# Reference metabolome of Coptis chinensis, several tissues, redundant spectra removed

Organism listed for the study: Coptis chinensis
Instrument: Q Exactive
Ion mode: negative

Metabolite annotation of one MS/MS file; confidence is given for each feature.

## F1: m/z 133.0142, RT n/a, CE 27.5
{"peaks": [[71.014, 456, "C3H3O2- (loss of CH2O3)"], [72.993, 100, "C2HO3- (loss of C2H4O2)"], [89.024, 73, "C3H5O3- (loss of CO2)"], [115.004, 999, "C4H3O4- (loss of H2O)"], [133.014, 323, "C4H5O5- precursor"]]}
ID: Putatively Malic acid (C4H6O5, [M-H]-): O=C(O)CC(O)C(=O)O

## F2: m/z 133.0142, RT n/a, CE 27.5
{"peaks": [[71.014, 435, "C3H3O2- (loss of CH2O3)"], [72.993, 98, "C2HO3- (loss of C2H4O2)"], [89.024, 65, "C3H5O3- (loss of CO2)"], [115.004, 999, "C4H3O4- (loss of H2O)"], [133.014, 329, "C4H5O5- precursor"]]}
ID: Malic acid, C4H6O5, [M-H]-, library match (level 2). SMILES O=C(O)CC(O)C(=O)O

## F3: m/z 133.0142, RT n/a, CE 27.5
{"peaks": [[71.014, 446, "C3H3O2- (loss of CH2O3)"], [72.993, 84, "C2HO3- (loss of C2H4O2)"], [85.029, 20], [89.024, 65, "C3H5O3- (loss of CO2)"], [103.040, 60], [115.004, 999, "C4H3O4- (loss of H2O)"], [133.014, 360, "C4H5O5- precursor"]]}
ID: Putatively Malic acid (C4H6O5, [M-H]-): O=C(O)CC(O)C(=O)O

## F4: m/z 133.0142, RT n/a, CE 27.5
{"peaks": [[71.014, 458, "C3H3O2- (loss of CH2O3)"], [72.993, 101, "C2HO3- (loss of C2H4O2)"], [89.024, 69, "C3H5O3- (loss of CO2)"], [115.004, 999, "C4H3O4- (loss of H2O)"], [133.014, 315, "C4H5O5- precursor"]]}
ID: Neutral formula C4H6O5 ([M-H]-); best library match Malic acid, SMILES O=C(O)CC(O)C(=O)O.

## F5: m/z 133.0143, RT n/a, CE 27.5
{"peaks": [[71.014, 479, "C3H3O2- (loss of CH2O3)"], [72.993, 109, "C2HO3- (loss of C2H4O2)"], [89.024, 60, "C3H5O3- (loss of CO2)"], [115.004, 999, "C4H3O4- (loss of H2O)"], [133.014, 366, "C4H5O5- precursor"]]}
ID: Level 2: Malic acid | C4H6O5 | [M-H]- | O=C(O)CC(O)C(=O)O

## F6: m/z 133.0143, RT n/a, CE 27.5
{"peaks": [[71.014, 445, "C3H3O2- (loss of CH2O3)"], [72.993, 100, "C2HO3- (loss of C2H4O2)"], [89.024, 75, "C3H5O3- (loss of CO2)"], [115.004, 999, "C4H3O4- (loss of H2O)"], [133.014, 307, "C4H5O5- precursor"]]}
ID: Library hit: Malic acid; C4H6O5; [M-H]-; O=C(O)CC(O)C(=O)O. Stereochemistry is not determined.

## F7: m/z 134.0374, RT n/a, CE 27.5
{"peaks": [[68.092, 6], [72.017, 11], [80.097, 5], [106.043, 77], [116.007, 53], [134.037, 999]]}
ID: Not annotated.

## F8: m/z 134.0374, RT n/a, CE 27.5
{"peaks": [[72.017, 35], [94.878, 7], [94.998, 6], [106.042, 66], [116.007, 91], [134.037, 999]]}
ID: No annotation.

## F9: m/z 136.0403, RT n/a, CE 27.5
{"peaks": [[91.019, 33], [92.051, 17, "C6H6N- (loss of CO2)"], [93.034, 186, "C6H5O- (loss of HNCO)"], [118.030, 418, "C7H4NO- (loss of H2O)"], [136.040, 999, "C7H6NO2- precursor"]]}
ID: Likely formula C7H7NO2 ([M-H]-, ion C7H6NO2-).
Ranked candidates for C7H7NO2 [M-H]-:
0.15 salicylamide, NC(=O)c1ccccc1O
0.12 4-Hydroxybenzamide, NC(=O)c1ccc(O)cc1
0.06 2-(hydroxyiminomethyl)cyclohexa-2,4-dien-1-one, O=C1CC=CC=C1C=NO
0.67 not listed

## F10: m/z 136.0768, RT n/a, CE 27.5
{"peaks": [[92.051, 41, "C6H6N- (loss of C2H4O)"], [94.030, 7], [95.050, 124, "C6H7O- (loss of C2H3N)"], [108.022, 27], [108.045, 37, "C6H6NO- (loss of C2H4)"], [121.053, 300, "C7H7NO-•"], [136.077, 999, "C8H10NO- precursor"]]}
ID: Ion formula C8H10NO-; adduct and structure open.

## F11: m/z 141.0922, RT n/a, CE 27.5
{"peaks": [[59.014, 237, "C2H3O2- (loss of C6H10)"], [98.014, 8], [111.009, 9], [112.988, 15], [131.003, 8], [141.092, 999, "C8H13O2- precursor"]]}
ID: Likely formula C8H14O2 ([M-H]-, ion C8H13O2-).

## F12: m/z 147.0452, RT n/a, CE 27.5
{"peaks": [[57.035, 29], [59.014, 87, "C2H3O2- (loss of C7H4)"], [71.014, 247, "C3H3O2- (loss of C6H4)"], [72.993, 47], [75.009, 52], [85.029, 28], [103.055, 86, "C8H7- (loss of CO2)"], [119.050, 60, "C8H7O- (loss of CO)"], [129.020, 221], [147.045, 999, "C9H7O2- precursor"]]}
ID: Ion formula C9H7O2-; adduct and structure open.

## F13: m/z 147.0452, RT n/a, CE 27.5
{"peaks": [[71.014, 10, "C3H3O2- (loss of C6H4)"], [119.050, 42, "C8H7O- (loss of CO)"], [129.019, 9], [129.034, 11, "C9H5O- (loss of H2O)"], [147.045, 999, "C9H7O2- precursor"]]}
ID: Ion formula C9H7O2-; adduct and structure open.

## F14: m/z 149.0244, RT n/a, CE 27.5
{"peaks": [[77.040, 82, "C6H5- (loss of C2O3)"], [93.034, 109, "C6H5O- (loss of C2O2)"], [95.014, 64, "C5H3O2- (loss of C3H2O)"], [95.050, 69], [105.035, 22, "C7H5O- (loss of CO2)"], [121.029, 378, "C7H5O2- (loss of CO)"], [123.045, 24], [134.038, 59], [139.040, 50], [149.024, 999, "C8H5O3- precursor"]]}
ID: Ion formula C8H5O3-; adduct and structure open.

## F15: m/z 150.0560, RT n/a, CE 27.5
{"peaks": [[82.030, 9, "C4H4NO- (loss of C4H4O)"], [107.038, 56, "C6H5NO-•"], [110.025, 12, "C5H4NO2- (loss of C3H4)"], [112.014, 6], [122.025, 25, "C6H4NO2- (loss of C2H4)"], [122.061, 74, "C7H8NO- (loss of CO)"], [135.033, 189, "C7H5NO2-•"], [150.056, 999, "C8H8NO2- precursor"]]}
ID: Likely formula C8H9NO2 ([M-H]-, ion C8H8NO2-).

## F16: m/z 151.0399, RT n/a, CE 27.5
{"peaks": [[81.034, 77, "C5H5O- (loss of C3H2O2)"], [95.050, 99, "C6H7O- (loss of C2O2)"], [105.035, 94, "C7H5O- (loss of CH2O2)"], [107.050, 48, "C7H7O- (loss of CO2)"], [108.022, 111, "C6H4O2-•"], [122.037, 145, "C7H6O2-•"], [123.045, 999, "C7H7O2- (loss of CO)"], [133.029, 63, "C8H5O2- (loss of H2O)"], [136.017, 78], [151.040, 480, "C8H7O3- precursor"]]}
ID: Ion formula C8H7O3-; adduct and structure open.

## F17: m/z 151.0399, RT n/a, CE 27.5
{"peaks": [[81.034, 72, "C5H5O- (loss of C3H2O2)"], [95.050, 59, "C6H7O- (loss of C2O2)"], [105.034, 88, "C7H5O- (loss of CH2O2)"], [107.051, 38], [108.022, 93], [122.037, 127, "C7H6O2-•"], [123.045, 999, "C7H7O2- (loss of CO)"], [133.029, 45, "C8H5O2- (loss of H2O)"], [136.016, 75], [151.040, 506, "C8H7O3- precursor"]]}
ID: Ion formula C8H7O3-; adduct and structure open.

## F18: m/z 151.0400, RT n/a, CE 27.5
{"peaks": [[81.035, 75, "C5H5O- (loss of C3H2O2)"], [95.050, 71, "C6H7O- (loss of C2O2)"], [105.035, 85, "C7H5O- (loss of CH2O2)"], [107.050, 55, "C7H7O- (loss of CO2)"], [108.022, 119, "C6H4O2-•"], [122.037, 128, "C7H6O2-•"], [123.045, 999, "C7H7O2- (loss of CO)"], [133.030, 62, "C8H5O2- (loss of H2O)"], [136.017, 529, "C7H4O3-•"], [151.040, 670, "C8H7O3- precursor"]]}
ID: Ion formula C8H7O3-; adduct and structure open.

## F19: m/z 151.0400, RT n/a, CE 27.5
{"peaks": [[81.035, 61, "C5H5O- (loss of C3H2O2)"], [95.050, 70, "C6H7O- (loss of C2O2)"], [105.035, 81, "C7H5O- (loss of CH2O2)"], [107.050, 54, "C7H7O- (loss of CO2)"], [108.022, 89], [122.037, 123, "C7H6O2-•"], [123.045, 999, "C7H7O2- (loss of CO)"], [133.030, 42, "C8H5O2- (loss of H2O)"], [136.017, 390, "C7H4O3-•"], [151.040, 560, "C8H7O3- precursor"]]}
ID: Ion formula C8H7O3-; adduct and structure open.

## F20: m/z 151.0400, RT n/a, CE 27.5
{"peaks": [[81.035, 86, "C5H5O- (loss of C3H2O2)"], [95.050, 81, "C6H7O- (loss of C2O2)"], [105.035, 89, "C7H5O- (loss of CH2O2)"], [107.050, 46, "C7H7O- (loss of CO2)"], [108.022, 91], [121.030, 46, "C7H5O2- (loss of CH2O)"], [122.037, 142, "C7H6O2-•"], [123.045, 999, "C7H7O2- (loss of CO)"], [133.030, 51, "C8H5O2- (loss of H2O)"], [151.040, 500, "C8H7O3- precursor"]]}
ID: Ion formula C8H7O3-; adduct and structure open.
